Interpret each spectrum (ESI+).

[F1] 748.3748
85.0290 30 C4H5O2+
97.0290 11 C5H5O2+
105.0186 23 C3H5O4+
109.0287 12 C6H5O2+
111.0445 20 C6H7O2+
127.0390 39 C6H7O3+
129.0545 22 C6H9O3+
145.0494 14 C6H9O4+
189.0397 21 C7H9O6+
231.0500 13 C9H11O7+
237.0757 19 C12H13O5+
255.0876 14 C12H15O6+
255.2106 20 C19H27+
283.2055 12 C20H27O+
301.2159 100 C20H29O2+
335.7468 13
335.7829 12
746.3513 12
Annotation?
C35H58NO16+; most likely C35H54O16 as [M+NH4]+. No structure assigned. (p = 0.96). Observed at 4.8 min.

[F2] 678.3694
71.0498 9 C4H7O+
83.0497 9 C5H7O+
85.0289 33 C4H5O2+
111.0443 10 C6H7O2+
129.0547 44 C6H9O3+
147.0651 15 C6H11O4+
253.1955 13 C19H25+
255.2108 5 C19H27+
271.2053 42 C19H27O+
289.2144 4
299.2003 49 C20H27O2+
301.2162 11 C20H29O2+
309.1186 4 C12H21O9+
317.2108 100 C20H29O3+
335.2207 27 C20H31O4+
427.2506 4
445.2565 14
463.2664 6
Best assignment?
C32H56NO14+; most likely C32H52O14 as [M+NH4]+. No structure assigned. (p = 0.93). Observed at 4.8 min.

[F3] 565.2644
97.0289 7 C5H5O2+
127.0392 9 C6H7O3+
153.0907 19 C9H13O2+
253.1948 11 C19H25+
271.2054 22 C19H27O+
299.2007 26 C20H27O2+
304.1124 4
313.2154 4 C21H29O2+
317.2109 100 C20H29O3+
341.2108 5 C22H29O3+
359.2224 35 C22H31O4+
407.2210 7 C26H31O4+
425.2320 10 C26H33O5+
501.9993 4
529.2434 7 C29H37O9+ (2 H2O lost)
565.2621 8 C29H41O11+ (precursor)
Which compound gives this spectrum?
Composition C29H41O11+; not identified further. (p = 0.94). Observed at 4.8 min.

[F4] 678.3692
71.0498 14 C4H7O+
83.0497 9 C5H7O+
85.0289 45 C4H5O2+
111.0443 8 C6H7O2+
129.0547 43 C6H9O3+
147.0650 17 C6H11O4+
253.1957 15 C19H25+
255.2105 8 C19H27+
271.2057 44 C19H27O+
289.2155 6 C19H29O2+
299.2006 57 C20H27O2+
301.2166 12 C20H29O2+
309.1175 9 C12H21O9+
317.2111 100 C20H29O3+
335.2201 22
427.2454 6
445.2556 12
463.2661 7
Annotation?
C32H56NO14+; most likely C32H52O14 as [M+NH4]+. No structure assigned. (p = 0.93). Observed at 4.8 min.

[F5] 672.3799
60.0452 12 C2H6NO+
85.0290 17 C4H5O2+
97.0286 5 C5H5O2+
127.0389 8 C6H7O3+
135.0801 5 C9H11O+
145.0496 12 C6H9O4+
259.2052 6 C18H27O+
276.2321 5 C18H30NO+
277.2157 34 C18H29O2+
294.2419 10 C18H32NO2+
312.2531 100 C18H34NO3+
330.2634 71 C18H36NO4+
492.3157 15 C24H46NO9+
654.3695 8 C30H56NO14+ (H2O lost)
Annotation?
C30H58NO15+; most likely C30H57NO15 as [M+H]+. No structure assigned. (p = 0.97). Observed at 4.8 min.

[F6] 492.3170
312.2528 18 C18H34NO3+
330.2635 100 C18H36NO4+
492.3168 47 C24H46NO9+ (precursor)
Annotation?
Tentative composition C24H46NO9+. (p = 0.68). Observed at 4.8 min.

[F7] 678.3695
71.0499 11 C4H7O+
83.0497 6 C5H7O+
85.0289 34 C4H5O2+
111.0443 7 C6H7O2+
129.0546 40 C6H9O3+
147.0651 16 C6H11O4+
253.1941 13 C19H25+
255.2108 5 C19H27+
271.2053 42 C19H27O+
289.2164 6 C19H29O2+
299.2004 53 C20H27O2+
301.2165 8 C20H29O2+
309.1183 5 C12H21O9+
317.2109 100 C20H29O3+
335.2210 33 C20H31O4+
445.2579 15
463.2684 6
What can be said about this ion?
C32H56NO14+; most likely C32H52O14 as [M+NH4]+. No structure assigned. Likely class: Prenol lipids. (p = 0.93). Observed at 4.8 min.

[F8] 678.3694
71.0498 9 C4H7O+
83.0497 6 C5H7O+
85.0289 33 C4H5O2+
111.0445 7 C6H7O2+
129.0546 38 C6H9O3+
147.0653 16 C6H11O4+
253.1948 16 C19H25+
255.2108 4 C19H27+
271.2052 44 C19H27O+
281.1905 5 C20H25O+
299.2004 56 C20H27O2+
301.2160 8 C20H29O2+
317.2110 100 C20H29O3+
335.2216 44 C20H31O4+
427.2467 5
445.2587 12
463.2638 4
Best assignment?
C32H56NO14+; most likely C32H52O14 as [M+NH4]+. No structure assigned. (p = 0.93). Observed at 4.8 min.

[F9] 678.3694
71.0499 13 C4H7O+
83.0497 11 C5H7O+
85.0289 38 C4H5O2+
111.0444 11 C6H7O2+
127.0394 4 C6H7O3+
129.0546 34 C6H9O3+
147.0653 19 C6H11O4+
253.1943 10 C19H25+
271.2055 48 C19H27O+
289.2170 14 C19H29O2+
299.2000 29 C20H27O2+
301.2160 9 C20H29O2+
309.1174 5 C12H21O9+
317.2110 66 C20H29O3+
335.2211 100 C20H31O4+
445.2569 8
Annotation?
C32H56NO14+; most likely C32H52O14 as [M+NH4]+. No structure assigned. Likely class: Prenol lipids. (p = 0.92). Observed at 4.9 min.

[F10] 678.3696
71.0499 13 C4H7O+
83.0499 10 C5H7O+
85.0289 41 C4H5O2+
111.0444 15 C6H7O2+
127.0385 10 C6H7O3+
129.0545 41 C6H9O3+
147.0652 21 C6H11O4+
163.0598 14 C6H11O5+
231.1754 8 C16H23O+
253.1955 11 C19H25+
271.2054 56 C19H27O+
289.2166 13 C19H29O2+
299.2008 45 C20H27O2+
309.1189 8 C12H21O9+
317.2112 100 C20H29O3+
335.2220 95 C20H31O4+
445.2589 16
674.0393 7
What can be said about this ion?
C32H56NO14+; most likely C32H52O14 as [M+NH4]+. No structure assigned. (p = 0.92). Observed at 4.9 min.

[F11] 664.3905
71.0498 12 C4H7O+
85.0289 39 C4H5O2+
111.0443 7 C6H7O2+
127.0389 4 C6H7O3+
129.0547 32 C6H9O3+
147.0652 18 C6H11O4+
255.2099 5 C19H27+
257.2265 5 C19H29+
267.2101 12 C20H27+
273.2209 10 C19H29O+
285.2211 47 C20H29O+
303.2316 39 C20H31O2+
309.1167 8
321.2421 100 C20H33O3+
Identity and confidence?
C32H58NO13+; most likely C32H54O13 as [M+NH4]+. No structure assigned. (p = 0.99). Observed at 4.9 min.

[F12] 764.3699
85.0289 40 C4H5O2+
105.0185 30 C3H5O4+
109.0287 18 C6H5O2+
111.0443 19 C6H7O2+
127.0390 42 C6H7O3+
129.0547 19 C6H9O3+
145.0495 16 C6H9O4+
189.0393 13 C7H9O6+
213.0395 13 C9H9O6+
231.0499 22 C9H11O7+
237.0757 19 C12H13O5+
253.1947 14 C19H25+
255.0858 11 C12H15O6+
271.2053 43 C19H27O+
299.2003 43 C20H27O2+
317.2109 100 C20H29O3+
335.2212 30 C20H31O4+
359.0969 11 C15H19O10+
Which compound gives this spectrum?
C35H58NO17+; most likely C35H54O17 as [M+NH4]+. No structure assigned. Likely class: Prenol lipids. (p = 0.99). Observed at 4.9 min.

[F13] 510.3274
60.0452 13 C2H6NO+
85.0289 5 C4H5O2+
312.2526 11 C18H34NO3+
330.2634 27 C18H36NO4+
348.2742 100 C18H38NO5+
510.3270 51 C24H48NO10+ (precursor)
Best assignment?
C24H48NO10+; most likely C24H47NO10 as [M+H]+. No structure assigned. Likely class: Fatty Acyls. (p = 0.97). Observed at 4.9 min.

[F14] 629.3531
71.0498 5 C4H7O+
85.0289 32 C4H5O2+
111.0445 4 C6H7O2+
127.0393 6 C6H7O3+
129.0547 22 C6H9O3+
147.0654 9 C6H11O4+
193.1216 5 C12H17O2+
257.2238 4
267.2105 7 C20H27+
273.2189 7
285.2209 23 C20H29O+
303.2309 24 C20H31O2+
321.2425 100 C20H33O3+
335.8112 6
335.8450 6
What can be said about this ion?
C32H53O12+; most likely C32H52O12 as [M+H]+. No structure assigned. Likely class: Prenol lipids. (p = 0.97). Observed at 4.9 min.

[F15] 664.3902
71.0498 9 C4H7O+
85.0289 28 C4H5O2+
111.0442 6 C6H7O2+
129.0547 20 C6H9O3+
147.0652 12 C6H11O4+
273.2206 4 C19H29O+
285.2209 15 C20H29O+
303.2318 17 C20H31O2+
321.2421 100 C20H33O3+
Best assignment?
C32H58NO13+; most likely C32H54O13 as [M+NH4]+. No structure assigned. (p = 0.99). Observed at 4.9 min.

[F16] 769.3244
331.0991 5 C12H20NaO9+
355.1002 5 C14H20NaO9+
373.1100 20 C14H22NaO10+
375.2139 91 C20H32NaO5+
399.0893 6 C15H20NaO11+
417.1001 39 C15H22NaO12+
725.3335 17 C34H54NaO15+ (CO2 lost)
769.3250 100 C35H54NaO17+ (precursor)
Best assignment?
C35H54NaO17+; most likely C35H54O17 as [M+Na]+. No structure assigned. Another ion of the same compound would help confirm this. (p = 0.92). Observed at 4.9 min.

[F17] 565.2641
81.0341 13 C5H5O+
85.0288 24 C4H5O2+
97.0288 19 C5H5O2+
105.0186 16 C3H5O4+
109.0288 14 C6H5O2+
111.0443 12 C6H7O2+
127.0392 64 C6H7O3+
145.0495 15 C6H9O4+
159.0287 14 C6H7O5+
231.0499 15 C9H11O7+
253.1950 48 C19H25+
271.2055 87 C19H27O+
281.1876 12
299.2004 88 C20H27O2+
317.2112 100 C20H29O3+
501.2496 18 C28H37O8+ (CH2O2 + H2O lost)
519.2565 15
547.2562 10 C29H39O10+ (H2O lost)
What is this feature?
C29H41O11+; most likely C29H40O11 as [M+H]+. No structure assigned. (p = 0.97). Observed at 4.9 min.

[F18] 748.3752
83.0497 8 C5H7O+
85.0289 29 C4H5O2+
105.0185 20 C3H5O4+
109.0287 11 C6H5O2+
111.0443 15 C6H7O2+
127.0390 32 C6H7O3+
129.0546 21 C6H9O3+
145.0495 12 C6H9O4+
189.0393 12 C7H9O6+
213.0394 10 C9H9O6+
231.0499 12 C9H11O7+
237.0756 18 C12H13O5+
255.0867 13 C12H15O6+
255.2104 21 C19H27+
301.2161 100 C20H29O2+
315.1058 8
341.0860 7 C15H17O9+
359.0964 11 C15H19O10+
What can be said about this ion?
C35H58NO16+; most likely C35H54O16 as [M+NH4]+. No structure assigned. (p = 0.99). Observed at 4.9 min.

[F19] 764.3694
71.0498 10 C4H7O+
83.0498 8 C5H7O+
85.0289 41 C4H5O2+
97.0287 7 C5H5O2+
105.0186 13 C3H5O4+
109.0288 8 C6H5O2+
111.0442 14 C6H7O2+
127.0391 23 C6H7O3+
129.0548 29 C6H9O3+
145.0495 17 C6H9O4+
147.0652 8 C6H11O4+
231.0498 14 C9H11O7+
253.1951 13 C19H25+
271.2054 45 C19H27O+
299.2002 46 C20H27O2+
317.2108 100 C20H29O3+
335.2221 23 C20H31O4+
445.2589 7 C26H37O6+
What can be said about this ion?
C35H58NO17+; most likely C35H54O17 as [M+NH4]+. No structure assigned. (p = 0.98). Observed at 4.9 min.

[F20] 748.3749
85.0289 24 C4H5O2+
105.0186 21 C3H5O4+
109.0287 10 C6H5O2+
111.0442 12 C6H7O2+
127.0391 25 C6H7O3+
129.0547 19 C6H9O3+
145.0495 9 C6H9O4+
189.0394 13 C7H9O6+
213.0394 10 C9H9O6+
231.0501 13 C9H11O7+
237.0756 14 C12H13O5+
255.0860 12 C12H15O6+
255.2108 17 C19H27+
273.2211 7 C19H29O+
301.2161 100 C20H29O2+
315.1074 9 C14H19O8+
341.0868 8 C15H17O9+
359.0970 11 C15H19O10+
Annotation?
C35H58NO16+; most likely C35H54O16 as [M+NH4]+. No structure assigned. Likely class: Prenol lipids. (p = 0.99). Observed at 4.9 min.

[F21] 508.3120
60.0452 36 C2H6NO+
85.0289 7 C4H5O2+
257.1898 5 C18H25O+
275.2001 8 C18H27O2+
292.2269 14
310.2375 54 C18H32NO3+
328.2480 100 C18H34NO4+
490.3007 15 C24H44NO9+ (H2O lost)
What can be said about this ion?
Composition C24H46NO10+; not identified further. (p = 1.00). Observed at 4.9 min.

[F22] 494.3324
85.0289 5 C4H5O2+
314.2686 18 C18H36NO3+
332.2791 100 C18H38NO4+
494.3321 52 C24H48NO9+ (precursor)
Annotation?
Composition C24H48NO9+; not identified further. (p = 1.00). Observed at 4.9 min.

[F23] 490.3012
60.0443 12 C2H6NO+
85.0278 8 C4H5O2+
257.1898 5 C18H25O+
275.2003 8
292.2268 14 C18H30NO2+
310.2375 56 C18H32NO3+
328.2480 100 C18H34NO4+
490.3031 23 C24H44NO9+ (precursor)
Annotation?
Composition C24H44NO9+; not identified further. (p = 1.00). Observed at 4.9 min.

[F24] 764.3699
71.0498 16 C4H7O+
83.0495 10 C5H7O+
85.0289 34 C4H5O2+
97.0286 10 C5H5O2+
105.0186 5 C3H5O4+
111.0443 14 C6H7O2+
127.0389 20 C6H7O3+
129.0549 38 C6H9O3+
145.0499 15 C6H9O4+
147.0652 13 C6H11O4+
231.0500 12 C9H11O7+
237.0762 6 C12H13O5+
253.1950 12 C19H25+
271.2056 46 C19H27O+
289.2166 8 C19H29O2+
299.2003 52 C20H27O2+
317.2108 100 C20H29O3+
335.2229 27 C20H31O4+
Annotation?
C35H58NO17+; most likely C35H54O17 as [M+NH4]+. No structure assigned. (p = 0.98). Observed at 5.0 min.

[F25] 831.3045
109.9796 4
205.0465 15 C9H10NaO4+
269.0356 4
320.6659 4
335.3280 4
381.1171 18
395.1308 13 C17H24NaO9+
426.6950 4
442.1606 15
455.1708 7 C25H27O8+
617.9288 4
618.0323 4
669.2520 42 C33H42NaO13+
831.3018 100 C39H52NaO18+ (precursor)
Identity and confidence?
C39H52NaO18+; most likely C39H52O18 as [M+Na]+. No structure assigned. (p = 0.94). Observed at 5.0 min.
Structure candidates for C39H52O18 [M+Na]+, most likely first: COc1cc(CC2COC(c3cc(OC)c(OC(CO)C(O)c4cc(OC)c(OC5OC(CO)C(O)C(O)C5O)c(OC)c4)c(OC)c3)C2CO)cc(OC)c1O (in silico) 0.07 | COc1cc(C(O)C(CO)Oc2c(OC)cc(C3OCC(Cc4cc(OC)c(OC5OC(CO)C(O)C(O)C5O)c(OC)c4)C3CO)cc2OC)cc(OC)c1O (in silico) 0.04 | not listed 0.89

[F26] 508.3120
60.0452 33 C2H6NO+
85.0290 8 C4H5O2+
257.1899 5 C18H25O+
275.2005 8 C18H27O2+
292.2267 14
310.2375 56 C18H32NO3+
328.2480 100 C18H34NO4+
370.2589 4 C20H36NO5+
490.3005 15 C24H44NO9+ (H2O lost)
Which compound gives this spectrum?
C24H46NO10+; most likely C24H45NO10 as [M+H]+. No structure assigned. (p = 0.99). Observed at 5.0 min.

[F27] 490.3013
60.0452 12 C2H6NO+
85.0289 7 C4H5O2+
257.1894 5 C18H25O+
275.2004 7
292.2269 14 C18H30NO2+
310.2374 54 C18H32NO3+
328.2478 100 C18H34NO4+
370.2590 5 C20H36NO5+
490.3016 22 C24H44NO9+ (precursor)
What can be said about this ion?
Composition C24H44NO9+; not identified further. (p = 1.00). Observed at 5.0 min.

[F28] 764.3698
71.0499 17 C4H7O+
83.0496 11 C5H7O+
85.0289 36 C4H5O2+
97.0287 6 C5H5O2+
111.0443 19 C6H7O2+
127.0391 13 C6H7O3+
129.0547 48 C6H9O3+
145.0496 9 C6H9O4+
147.0652 14 C6H11O4+
231.0500 18 C9H11O7+
249.0608 11 C9H13O8+
253.1943 17 C19H25+
271.2056 49 C19H27O+
289.2162 7 C19H29O2+
299.2003 51 C20H27O2+
317.2109 100 C20H29O3+
335.2214 21 C20H31O4+
445.2561 8
Which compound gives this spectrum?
C35H58NO17+; most likely C35H54O17 as [M+NH4]+. No structure assigned. (p = 0.96). Observed at 5.0 min.

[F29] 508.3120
60.0452 31 C2H6NO+
85.0289 7 C4H5O2+
257.1899 5 C18H25O+
275.1999 8 C18H27O2+
292.2269 18
310.2375 58 C18H32NO3+
328.2479 100 C18H34NO4+
370.2591 4 C20H36NO5+
490.3016 17 C24H44NO9+ (H2O lost)
Identity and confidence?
Composition C24H46NO10+; not identified further. Likely class: Fatty Acyls. (p = 1.00). Observed at 5.0 min.

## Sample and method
Source: Stokesia
Acquired on: Orbitrap Fusion
Material: stem
Setting: botanical garden, adult live plants
Data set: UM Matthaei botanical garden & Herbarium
Tags: Plant peptides
